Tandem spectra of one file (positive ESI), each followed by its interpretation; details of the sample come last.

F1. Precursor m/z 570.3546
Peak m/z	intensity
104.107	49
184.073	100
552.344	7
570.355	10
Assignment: lysophosphatidylcholine; LPC 22:5; C30H52NO7P; [M+H]+. The chain is known only by its carbons and double bonds. RT 1032 s.
Peaks:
570.355 C30H53NO7P+ precursor
552.344 C30H51NO6P+ loss of H2O
184.073 C5H15NO4P+
104.107 C5H14NO+

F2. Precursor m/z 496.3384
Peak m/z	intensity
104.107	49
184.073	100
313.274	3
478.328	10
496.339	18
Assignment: [M+H]+ of LPC 16:0, C24H50NO7P (rule-based lipid annotation). RT 1227 s.
Peaks:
496.339 C24H51NO7P+ precursor
478.328 C24H49NO6P+ loss of H2O
184.073 C5H15NO4P+
104.107 C5H14NO+

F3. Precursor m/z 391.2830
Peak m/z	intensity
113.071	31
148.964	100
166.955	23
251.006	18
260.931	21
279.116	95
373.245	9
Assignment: Not annotated. RT 1308 s.

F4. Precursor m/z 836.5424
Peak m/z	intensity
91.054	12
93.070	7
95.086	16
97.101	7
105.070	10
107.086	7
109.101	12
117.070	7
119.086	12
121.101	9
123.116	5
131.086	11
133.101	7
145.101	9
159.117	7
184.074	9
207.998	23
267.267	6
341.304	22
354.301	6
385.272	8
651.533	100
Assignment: [M+H]+ of PS 40:6, C46H78NO10P (rule-based lipid annotation). RT 1088 s.
Peaks:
354.301 C21H40NO3+
341.304 C21H41O3+
267.267 C18H35O+
159.117 C12H15+
145.101 C11H13+
133.101 C10H13+
131.086 C10H11+
123.116 C9H15+
121.101 C9H13+
119.086 C9H11+
117.070 C9H9+
109.101 C8H13+
107.086 C8H11+
105.070 C8H9+
97.101 C7H13+
95.086 C7H11+
93.070 C7H9+
91.054 C7H7+

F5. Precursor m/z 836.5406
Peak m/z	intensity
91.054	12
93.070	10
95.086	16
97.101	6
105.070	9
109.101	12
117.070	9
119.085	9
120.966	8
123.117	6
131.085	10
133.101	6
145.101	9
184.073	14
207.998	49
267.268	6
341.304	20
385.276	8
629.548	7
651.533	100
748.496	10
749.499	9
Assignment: phosphatidylserine; PS 40:6; C46H78NO10P; [M+H]+. RT 1316 s.
Peaks:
629.548 C41H73O4+
341.304 C21H41O3+
267.268 C18H35O+
145.101 C11H13+
133.101 C10H13+
131.085 C10H11+
123.117 C9H15+
119.085 C9H11+
117.070 C9H9+
109.101 C8H13+
105.070 C8H9+
97.101 C7H13+
95.086 C7H11+
93.070 C7H9+
91.054 C7H7+

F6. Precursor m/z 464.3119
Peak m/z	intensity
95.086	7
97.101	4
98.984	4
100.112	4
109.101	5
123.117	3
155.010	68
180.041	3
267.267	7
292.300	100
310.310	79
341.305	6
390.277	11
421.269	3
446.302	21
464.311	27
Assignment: Tentative: LPE O-18:2 (C23H46NO6P, [M+H]+). RT 1382 s.
Peaks:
464.311 C23H47NO6P+ precursor
446.302 C23H45NO5P+ loss of H2O
390.277 C20H41NO4P+ loss of C3H6O2
310.310 C20H40NO+ loss of C3H7O5P
292.300 C20H38N+ loss of C3H9O6P
155.010 C3H8O5P+
123.117 C9H15+
109.101 C8H13+
98.984 H4O4P+
97.101 C7H13+
95.086 C7H11+

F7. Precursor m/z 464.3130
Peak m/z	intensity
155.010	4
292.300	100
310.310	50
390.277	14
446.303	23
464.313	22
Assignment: Lipid LPE O-18:2 (C23H46NO6P, [M+H]+); chains and positions are not fixed. RT 1275 s.
Peaks:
464.313 C23H47NO6P+ precursor
446.303 C23H45NO5P+ loss of H2O
390.277 C20H41NO4P+ loss of C3H6O2
310.310 C20H40NO+ loss of C3H7O5P
292.300 C20H38N+ loss of C3H9O6P

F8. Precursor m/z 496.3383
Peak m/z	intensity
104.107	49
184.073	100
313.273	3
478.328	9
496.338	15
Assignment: Fragments are those of a lysophosphatidylcholine. Mass fits LPC 16:0, C24H50NO7P, as [M+H]+. RT 1309 s.
Peaks:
496.338 C24H51NO7P+ precursor
478.328 C24H49NO6P+ loss of H2O
184.073 C5H15NO4P+
104.107 C5H14NO+

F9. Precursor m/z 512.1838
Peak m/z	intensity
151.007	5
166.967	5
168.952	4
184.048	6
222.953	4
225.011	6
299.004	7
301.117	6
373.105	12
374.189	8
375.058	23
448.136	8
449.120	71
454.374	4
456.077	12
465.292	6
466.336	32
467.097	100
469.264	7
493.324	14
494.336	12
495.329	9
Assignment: No confident match or formula. RT 1163 s.

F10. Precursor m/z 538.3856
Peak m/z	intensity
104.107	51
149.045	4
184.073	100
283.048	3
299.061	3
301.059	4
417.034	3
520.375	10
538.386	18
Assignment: LPC 19:0, C27H56NO7P, [M+H]+; lysophosphatidylcholine by its class-specific fragments. RT 1504 s.
Peaks:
538.386 C27H57NO7P+ precursor
520.375 C27H55NO6P+ loss of H2O
184.073 C5H15NO4P+
104.107 C5H14NO+

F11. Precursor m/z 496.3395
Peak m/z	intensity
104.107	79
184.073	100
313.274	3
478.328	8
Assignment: Level 3: LPC 16:0 | C24H50NO7P | [M+H]+. RT 1377 s.
Peaks:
478.328 C24H49NO6P+ loss of H2O
184.073 C5H15NO4P+
104.107 C5H14NO+

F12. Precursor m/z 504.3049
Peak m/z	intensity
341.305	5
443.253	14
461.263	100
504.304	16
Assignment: Lipid LPE 18:0 (C23H48NO7P, [M+Na]+), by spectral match. RT 1381 s.
Peaks:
504.304 C23H48NNaO7P+ precursor
461.263 C21H43NaO7P+ loss of C2H5N
443.253 C21H41NaO6P+ loss of C2H7NO
341.305 C21H41O3+ loss of C2H7NNaO4P

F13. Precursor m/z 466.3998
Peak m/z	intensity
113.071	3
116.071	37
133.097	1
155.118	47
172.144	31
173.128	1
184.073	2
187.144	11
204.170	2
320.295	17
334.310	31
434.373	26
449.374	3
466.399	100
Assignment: Ion formula probably C27H52N3O3+. RT 1015 s.
Peaks:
466.399 C27H52N3O3+ precursor
449.374 C27H49N2O3+ loss of NH3
434.373 C26H48N3O2+ loss of CH4O
334.310 C22H40NO+ loss of C5H12N2O2
320.295 C21H38NO+ loss of C6H14N2O2
187.144 C9H19N2O2+
172.144 C8H18N3O+
155.118 C8H15N2O+
116.071 C5H10NO2+
113.071 C5H9N2O+

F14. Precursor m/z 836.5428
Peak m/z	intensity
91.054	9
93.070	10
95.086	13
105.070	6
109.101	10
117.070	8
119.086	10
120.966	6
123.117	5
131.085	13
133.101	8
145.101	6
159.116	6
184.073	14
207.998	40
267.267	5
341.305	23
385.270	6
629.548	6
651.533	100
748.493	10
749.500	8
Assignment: Level 3: PS 40:6 | C46H78NO10P | [M+H]+. Sum composition; the individual chains are not resolved. RT 1237 s.
Peaks:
748.493 C42H71NO8P+ loss of C4H8O2
629.548 C41H73O4+
385.270 C18H42O6P+
341.305 C21H41O3+
267.267 C18H35O+
159.116 C12H15+
145.101 C11H13+
133.101 C10H13+
131.085 C10H11+
123.117 C9H15+
119.086 C9H11+
117.070 C9H9+
109.101 C8H13+
105.070 C8H9+
95.086 C7H11+
93.070 C7H9+
91.054 C7H7+

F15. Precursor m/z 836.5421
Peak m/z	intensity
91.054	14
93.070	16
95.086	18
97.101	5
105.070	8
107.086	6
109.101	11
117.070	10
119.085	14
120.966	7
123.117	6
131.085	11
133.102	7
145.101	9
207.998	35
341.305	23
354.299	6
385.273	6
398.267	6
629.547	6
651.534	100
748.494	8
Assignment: phosphatidylserine; PS 40:6; C46H78NO10P; [M+H]+. RT 959 s.
Peaks:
748.494 C42H71NO8P+ loss of C4H8O2
385.273 C25H37O3+
354.299 C21H40NO3+
341.305 C21H41O3+
145.101 C11H13+
133.102 C10H13+
131.085 C10H11+
123.117 C9H15+
119.085 C9H11+
117.070 C9H9+
109.101 C8H13+
107.086 C8H11+
105.070 C8H9+
97.101 C7H13+
95.086 C7H11+
93.070 C7H9+
91.054 C7H7+

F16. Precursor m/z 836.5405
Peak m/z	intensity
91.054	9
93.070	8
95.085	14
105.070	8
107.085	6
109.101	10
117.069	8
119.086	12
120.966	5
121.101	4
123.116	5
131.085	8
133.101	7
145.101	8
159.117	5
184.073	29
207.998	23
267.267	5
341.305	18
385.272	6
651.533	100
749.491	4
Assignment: phosphatidylserine; PS 40:6; C46H78NO10P; [M+H]+. Sum composition; the individual chains are not resolved. RT 1385 s.
Peaks:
341.305 C21H41O3+
267.267 C18H35O+
159.117 C12H15+
145.101 C11H13+
133.101 C10H13+
131.085 C10H11+
123.116 C9H15+
119.086 C9H11+
117.069 C9H9+
109.101 C8H13+
107.085 C8H11+
105.070 C8H9+
95.085 C7H11+
93.070 C7H9+
91.054 C7H7+

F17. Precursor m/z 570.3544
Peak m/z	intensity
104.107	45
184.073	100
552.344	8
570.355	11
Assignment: Fragments are those of a lysophosphatidylcholine. Mass fits LPC 22:5, C30H52NO7P, as [M+H]+. RT 948 s.
Peaks:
570.355 C30H53NO7P+ precursor
552.344 C30H51NO6P+ loss of H2O
184.073 C5H15NO4P+
104.107 C5H14NO+

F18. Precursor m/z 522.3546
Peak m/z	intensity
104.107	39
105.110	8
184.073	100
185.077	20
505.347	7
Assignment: LPC 18:1, C26H52NO7P, [M+H]+; lysophosphatidylcholine by its class-specific fragments. The chain is known only by its carbons and double bonds. RT 1166 s.
Peaks:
184.073 C5H15NO4P+
104.107 C5H14NO+

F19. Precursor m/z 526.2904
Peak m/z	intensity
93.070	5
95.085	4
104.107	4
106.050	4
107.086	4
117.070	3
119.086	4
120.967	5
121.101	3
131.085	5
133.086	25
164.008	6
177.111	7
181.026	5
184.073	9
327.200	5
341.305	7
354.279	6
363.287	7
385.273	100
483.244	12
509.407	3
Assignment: Ion formula C27H45NO7P+; adduct and structure open. Likely class: Glycerophospholipids. RT 973 s.
Peaks:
385.273 C25H37O3+ loss of C2H8NO4P
354.279 C24H36NO+ loss of C3H9O6P
341.305 C21H41O3+ loss of C6H4NO4P
184.073 C5H15NO4P+
181.026 C5H10O5P+
131.085 C10H11+
119.086 C9H11+
107.086 C8H11+
106.050 C3H8NO3+
93.070 C7H9+

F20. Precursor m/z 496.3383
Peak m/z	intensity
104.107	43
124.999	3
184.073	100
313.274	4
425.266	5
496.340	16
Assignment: Level 3: LPC 16:0 | C24H50NO7P | [M+H]+. RT 1500 s.
Peaks:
496.340 C24H51NO7P+ precursor
425.266 C20H42O7P+ loss of C4H9N
313.274 C19H37O3+ loss of C5H14NO4P
184.073 C5H15NO4P+
104.107 C5H14NO+

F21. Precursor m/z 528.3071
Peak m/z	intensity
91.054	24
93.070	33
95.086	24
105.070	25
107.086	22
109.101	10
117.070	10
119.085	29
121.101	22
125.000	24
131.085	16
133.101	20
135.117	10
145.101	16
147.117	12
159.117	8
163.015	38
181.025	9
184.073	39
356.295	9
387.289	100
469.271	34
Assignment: Ion formula C27H47NO7P+; adduct and structure open. RT 1024 s.
Peaks:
469.271 C25H42O6P+ loss of C2H5NO
387.289 C25H39O3+ loss of C2H8NO4P
356.295 C24H38NO+ loss of C3H9O6P
184.073 C5H15NO4P+
181.025 C5H10O5P+
163.015 C5H8O4P+
159.117 C12H15+
147.117 C11H15+
145.101 C11H13+
135.117 C10H15+
133.101 C10H13+
131.085 C10H11+
125.000 C2H6O4P+
121.101 C9H13+
119.085 C9H11+
117.070 C9H9+
109.101 C8H13+
107.086 C8H11+
105.070 C8H9+
95.086 C7H11+
93.070 C7H9+
91.054 C7H7+

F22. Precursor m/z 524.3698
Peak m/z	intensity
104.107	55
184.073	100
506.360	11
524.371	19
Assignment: LPC 18:0, C26H54NO7P, [M+H]+; lysophosphatidylcholine by its class-specific fragments. RT 1480 s.
Peaks:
524.371 C26H55NO7P+ precursor
506.360 C26H53NO6P+ loss of H2O
184.073 C5H15NO4P+
104.107 C5H14NO+

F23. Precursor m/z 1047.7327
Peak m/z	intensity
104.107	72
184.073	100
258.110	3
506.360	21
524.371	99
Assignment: Ion formula C52H109N2O14P2+; adduct and structure open. RT 1357 s.
Peaks:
184.073 C5H15NO4P+
104.107 C5H14NO+

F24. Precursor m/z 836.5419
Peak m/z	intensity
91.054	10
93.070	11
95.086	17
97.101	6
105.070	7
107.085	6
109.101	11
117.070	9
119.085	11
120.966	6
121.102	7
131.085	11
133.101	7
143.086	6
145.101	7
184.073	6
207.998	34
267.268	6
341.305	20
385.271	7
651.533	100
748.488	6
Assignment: Fragments are those of a phosphatidylserine. Mass fits PS 40:6, C46H78NO10P, as [M+H]+. Sum composition; the individual chains are not resolved. RT 1020 s.
Peaks:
748.488 C42H71NO8P+ loss of C4H8O2
385.271 C18H42O6P+
341.305 C21H41O3+
267.268 C18H35O+
145.101 C11H13+
143.086 C11H11+
133.101 C10H13+
131.085 C10H11+
121.102 C9H13+
119.085 C9H11+
117.070 C9H9+
109.101 C8H13+
107.085 C8H11+
105.070 C8H9+
97.101 C7H13+
95.086 C7H11+
93.070 C7H9+
91.054 C7H7+

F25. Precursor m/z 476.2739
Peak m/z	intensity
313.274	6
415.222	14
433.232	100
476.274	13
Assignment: C21H44NNaO7P+; most likely C21H44NO7P as [M+Na]+. No structure assigned. Likely class: Glycerophospholipids. RT 1095 s.
Peaks:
476.274 C21H44NNaO7P+ precursor
433.232 C19H39NaO7P+ loss of C2H5N
415.222 C19H37NaO6P+ loss of C2H7NO
313.274 C19H37O3+ loss of C2H7NNaO4P

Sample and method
Species: Mus musculus
Instrument: LTQ Orbitrap Velos Pro
Run details: method: lipidomics LC-MS/MS positive mode, LTQ Orbitrap Velos Pro; time: 7 days; material: lung
Dataset: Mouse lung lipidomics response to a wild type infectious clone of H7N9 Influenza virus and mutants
Keywords: omics, lipidomics, H7N9
